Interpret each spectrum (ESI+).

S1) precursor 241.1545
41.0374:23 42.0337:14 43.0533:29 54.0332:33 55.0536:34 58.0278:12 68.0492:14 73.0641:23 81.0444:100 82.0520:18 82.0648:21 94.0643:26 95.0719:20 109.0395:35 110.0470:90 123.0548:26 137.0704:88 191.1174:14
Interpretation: Ion C12H21N2O3+, likely [M+H]+ of C12H20N2O3; structure open. Class: Diazines. Retention time: 6.8 min.
Structure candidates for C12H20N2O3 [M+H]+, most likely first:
- CCC(C)(O)c1cnc(CC(C)C)c(=O)n1O 0.23
- Neohydroxyaspergillic Acid, CC(C)Cc1ncc(C(O)C(C)C)n(O)c1=O 0.19
- other 0.58
Peaks:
- 42.0337: C2H4N+
- 43.0533: C3H7+
- 54.0332: C3H4N+
- 55.0536: C4H7+
- 58.0278: C2H4NO+
- 68.0492: C4H6N+
- 73.0641: C4H9O+
- 81.0444: C4H5N2+
- 82.0648: C5H8N+
- 94.0643: C6H8N+
- 109.0395: C5H5N2O+
- 110.0470: C5H6N2O+•
- 123.0548: C6H7N2O+
- 137.0704: C7H9N2O+
- 191.1174: C11H15N2O+

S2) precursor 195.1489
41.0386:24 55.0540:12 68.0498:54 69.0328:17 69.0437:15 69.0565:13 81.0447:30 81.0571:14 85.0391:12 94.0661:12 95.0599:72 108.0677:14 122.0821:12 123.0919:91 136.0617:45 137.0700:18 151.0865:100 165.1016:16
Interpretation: Composition C11H19N2O+; not identified further. Retention time: 6.9 min.
Peaks:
- 41.0386: C3H5+
- 55.0540: C4H7+
- 68.0498: C4H6N+
- 69.0328: C4H5O+
- 69.0437: C3H5N2+
- 81.0447: C4H5N2+
- 85.0391: C3H5N2O+
- 95.0599: C5H7N2+
- 108.0677: C6H8N2+•
- 123.0919: C7H11N2+
- 137.0700: C7H9N2O+
- 151.0865: C8H11N2O+
- 165.1016: C9H13N2O+

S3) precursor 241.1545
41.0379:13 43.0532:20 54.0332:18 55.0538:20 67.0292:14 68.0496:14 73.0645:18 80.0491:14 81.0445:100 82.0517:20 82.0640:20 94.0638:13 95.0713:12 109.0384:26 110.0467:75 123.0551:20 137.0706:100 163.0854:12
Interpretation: Ion C12H21N2O3+, likely [M+H]+ of C12H20N2O3; structure open. Class: Diazines. Retention time: 6.9 min.
Structure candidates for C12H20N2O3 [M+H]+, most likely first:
- CCC(C)(O)c1cnc(CC(C)C)c(=O)n1O 0.23
- Neohydroxyaspergillic Acid, CC(C)Cc1ncc(C(O)C(C)C)n(O)c1=O 0.19
- other 0.58
Peaks:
- 41.0379: C3H5+
- 43.0532: C3H7+
- 54.0332: C3H4N+
- 55.0538: C4H7+
- 67.0292: C3H3N2+
- 68.0496: C4H6N+
- 73.0645: C4H9O+
- 80.0491: C5H6N+
- 81.0445: C4H5N2+
- 82.0640: C5H8N+
- 94.0638: C6H8N+
- 109.0384: C5H5N2O+
- 110.0467: C5H6N2O+•
- 123.0551: C6H7N2O+
- 137.0706: C7H9N2O+
- 163.0854: C9H11N2O+

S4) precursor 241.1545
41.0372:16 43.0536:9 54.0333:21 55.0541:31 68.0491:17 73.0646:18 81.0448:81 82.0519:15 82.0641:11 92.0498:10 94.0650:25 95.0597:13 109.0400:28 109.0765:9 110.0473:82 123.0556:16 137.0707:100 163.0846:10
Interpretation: Ion C12H21N2O3+, likely [M+H]+ of C12H20N2O3; structure open. Class: Diazines. Retention time: 6.9 min.
Structure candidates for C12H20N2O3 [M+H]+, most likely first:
- CCC(C)(O)c1cnc(CC(C)C)c(=O)n1O 0.23
- Neohydroxyaspergillic Acid, CC(C)Cc1ncc(C(O)C(C)C)n(O)c1=O 0.19
- other 0.58
Peaks:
- 43.0536: C3H7+
- 54.0333: C3H4N+
- 55.0541: C4H7+
- 68.0491: C4H6N+
- 73.0646: C4H9O+
- 81.0448: C4H5N2+
- 82.0641: C5H8N+
- 92.0498: C6H6N+
- 94.0650: C6H8N+
- 95.0597: C5H7N2+
- 109.0400: C5H5N2O+
- 109.0765: C6H9N2+
- 110.0473: C5H6N2O+•
- 123.0556: C6H7N2O+
- 137.0707: C7H9N2O+

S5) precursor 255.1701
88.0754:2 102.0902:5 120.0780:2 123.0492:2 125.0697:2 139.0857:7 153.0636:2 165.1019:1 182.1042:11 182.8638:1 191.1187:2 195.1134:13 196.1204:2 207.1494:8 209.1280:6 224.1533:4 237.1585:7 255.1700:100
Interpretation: Tentative composition C13H23N2O3+. Retention time: 6.8 min.
Peaks:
- 88.0754: C4H10NO+
- 102.0902: C5H12NO+
- 125.0697: C6H9N2O+
- 139.0857: C7H11N2O+
- 165.1019: C9H13N2O+
- 182.1042: C9H14N2O2+•
- 195.1134: C10H15N2O2+
- 196.1204: C10H16N2O2+•
- 207.1494: C12H19N2O+
- 209.1280: C11H17N2O2+
- 237.1585: C13H21N2O2+
- 255.1700: precursor

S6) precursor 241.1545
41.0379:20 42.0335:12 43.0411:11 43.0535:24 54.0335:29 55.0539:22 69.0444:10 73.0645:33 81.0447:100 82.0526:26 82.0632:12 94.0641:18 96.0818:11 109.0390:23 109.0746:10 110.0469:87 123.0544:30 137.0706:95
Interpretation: Ion C12H21N2O3+, likely [M+H]+ of C12H20N2O3; structure open. Class: Diazines. Retention time: 6.8 min.
Structure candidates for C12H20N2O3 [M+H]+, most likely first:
- CCC(C)(O)c1cnc(CC(C)C)c(=O)n1O 0.23
- Neohydroxyaspergillic Acid, CC(C)Cc1ncc(C(O)C(C)C)n(O)c1=O 0.19
- other 0.58
Peaks:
- 41.0379: C3H5+
- 42.0335: C2H4N+
- 43.0535: C3H7+
- 54.0335: C3H4N+
- 55.0539: C4H7+
- 69.0444: C3H5N2+
- 73.0645: C4H9O+
- 81.0447: C4H5N2+
- 94.0641: C6H8N+
- 109.0390: C5H5N2O+
- 110.0469: C5H6N2O+•
- 123.0544: C6H7N2O+
- 137.0706: C7H9N2O+

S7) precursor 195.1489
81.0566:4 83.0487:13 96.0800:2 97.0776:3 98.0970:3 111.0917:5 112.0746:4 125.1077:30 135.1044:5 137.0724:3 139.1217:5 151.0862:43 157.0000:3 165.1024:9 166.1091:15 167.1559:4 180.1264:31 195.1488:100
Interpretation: Composition C11H19N2O+; not identified further. Retention time: 6.9 min.
Peaks:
- 83.0487: C5H7O+
- 96.0800: C6H10N+
- 98.0970: C6H12N+
- 111.0917: C6H11N2+
- 112.0746: C6H10NO+
- 125.1077: C7H13N2+
- 135.1044: C9H13N+•
- 139.1217: C8H15N2+
- 151.0862: C8H11N2O+
- 165.1024: C9H13N2O+
- 166.1091: C9H14N2O+•
- 180.1264: C10H16N2O+•
- 195.1488: precursor

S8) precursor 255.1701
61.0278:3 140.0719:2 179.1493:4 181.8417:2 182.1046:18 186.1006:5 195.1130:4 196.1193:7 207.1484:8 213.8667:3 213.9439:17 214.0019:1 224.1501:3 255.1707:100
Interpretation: No confident match or formula. Retention time: 6.9 min.

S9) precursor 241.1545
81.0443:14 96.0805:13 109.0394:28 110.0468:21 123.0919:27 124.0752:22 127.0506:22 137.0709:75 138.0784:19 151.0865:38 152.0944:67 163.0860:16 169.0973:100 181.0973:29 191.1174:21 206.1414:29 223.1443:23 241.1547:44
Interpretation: Ion C12H21N2O3+, likely [M+H]+ of C12H20N2O3; structure open. Class: Diazines. Retention time: 6.9 min.
Structure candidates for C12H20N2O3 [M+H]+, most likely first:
- Neohydroxyaspergillic Acid, CC(C)Cc1ncc(C(O)C(C)C)n(O)c1=O 0.19
- CCC(C)(O)c1cnc(CC(C)C)c(=O)n1O 0.16
- other 0.65
Peaks:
- 81.0443: C4H5N2+
- 96.0805: C6H10N+
- 109.0394: C5H5N2O+
- 110.0468: C5H6N2O+•
- 123.0919: C7H11N2+
- 124.0752: C7H10NO+
- 127.0506: C5H7N2O2+
- 137.0709: C7H9N2O+
- 138.0784: C7H10N2O+•
- 151.0865: C8H11N2O+
- 152.0944: C8H12N2O+•
- 163.0860: C9H11N2O+
- 169.0973: C8H13N2O2+
- 181.0973: C9H13N2O2+
- 191.1174: C11H15N2O+
- 206.1414: C12H18N2O+•
- 223.1443: C12H19N2O2+
- 241.1547: precursor

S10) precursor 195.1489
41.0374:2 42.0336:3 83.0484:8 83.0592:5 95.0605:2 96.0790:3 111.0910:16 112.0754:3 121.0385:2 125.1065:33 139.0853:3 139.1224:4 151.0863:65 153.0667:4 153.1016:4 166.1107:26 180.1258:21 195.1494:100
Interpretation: Composition C11H19N2O+; not identified further. Retention time: 6.8 min.
Peaks:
- 42.0336: C2H4N+
- 83.0484: C5H7O+
- 83.0592: C4H7N2+
- 111.0910: C6H11N2+
- 112.0754: C6H10NO+
- 125.1065: C7H13N2+
- 139.1224: C8H15N2+
- 151.0863: C8H11N2O+
- 153.1016: C8H13N2O+
- 166.1107: C9H14N2O+•
- 180.1258: C10H16N2O+•
- 195.1494: precursor

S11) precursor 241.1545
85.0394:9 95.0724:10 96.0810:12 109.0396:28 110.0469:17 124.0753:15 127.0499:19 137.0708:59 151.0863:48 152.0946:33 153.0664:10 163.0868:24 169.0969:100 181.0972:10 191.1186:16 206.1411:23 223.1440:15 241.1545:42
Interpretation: Ion C12H21N2O3+, likely [M+H]+ of C12H20N2O3; structure open. Class: Diazines. Retention time: 6.9 min.
Structure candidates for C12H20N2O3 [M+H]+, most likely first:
- Neohydroxyaspergillic Acid, CC(C)Cc1ncc(C(O)C(C)C)n(O)c1=O 0.19
- CCC(C)(O)c1cnc(CC(C)C)c(=O)n1O 0.16
- other 0.65
Peaks:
- 85.0394: C3H5N2O+
- 96.0810: C6H10N+
- 109.0396: C5H5N2O+
- 110.0469: C5H6N2O+•
- 124.0753: C7H10NO+
- 127.0499: C5H7N2O2+
- 137.0708: C7H9N2O+
- 151.0863: C8H11N2O+
- 152.0946: C8H12N2O+•
- 153.0664: C7H9N2O2+
- 163.0868: C9H11N2O+
- 169.0969: C8H13N2O2+
- 181.0972: C9H13N2O2+
- 191.1186: C11H15N2O+
- 206.1411: C12H18N2O+•
- 223.1440: C12H19N2O2+
- 241.1545: precursor

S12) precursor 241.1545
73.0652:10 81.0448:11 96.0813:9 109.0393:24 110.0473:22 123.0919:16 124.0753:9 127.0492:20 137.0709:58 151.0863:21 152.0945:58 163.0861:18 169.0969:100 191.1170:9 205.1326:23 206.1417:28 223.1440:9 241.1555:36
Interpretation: Ion C12H21N2O3+, likely [M+H]+ of C12H20N2O3; structure open. Class: Diazines. Retention time: 6.8 min.
Structure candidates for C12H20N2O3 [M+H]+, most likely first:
- Neohydroxyaspergillic Acid, CC(C)Cc1ncc(C(O)C(C)C)n(O)c1=O 0.19
- CCC(C)(O)c1cnc(CC(C)C)c(=O)n1O 0.16
- other 0.65
Peaks:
- 73.0652: C4H9O+
- 81.0448: C4H5N2+
- 96.0813: C6H10N+
- 109.0393: C5H5N2O+
- 110.0473: C5H6N2O+•
- 123.0919: C7H11N2+
- 124.0753: C7H10NO+
- 127.0492: C5H7N2O2+
- 137.0709: C7H9N2O+
- 151.0863: C8H11N2O+
- 152.0945: C8H12N2O+•
- 163.0861: C9H11N2O+
- 169.0969: C8H13N2O2+
- 191.1170: C11H15N2O+
- 205.1326: C12H17N2O+
- 206.1417: C12H18N2O+•
- 223.1440: C12H19N2O2+
- 241.1555: precursor

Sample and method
Sample origin: Aspergillus section Flavi
Mass spectrometer: Agilent Quadrupole Time-of-Flight LC/MS
Study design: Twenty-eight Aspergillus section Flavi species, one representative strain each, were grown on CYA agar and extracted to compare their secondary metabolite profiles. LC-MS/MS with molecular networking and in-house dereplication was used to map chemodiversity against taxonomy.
Sample metadata: time: 7 days; extract: isopropanol:ethyl acetate (1:3) with 1% formic acid; medium: Czapek yeast agar (CYA); material: agar culture plugs
Data set: Chemodiversity in Aspergillus section Flavi
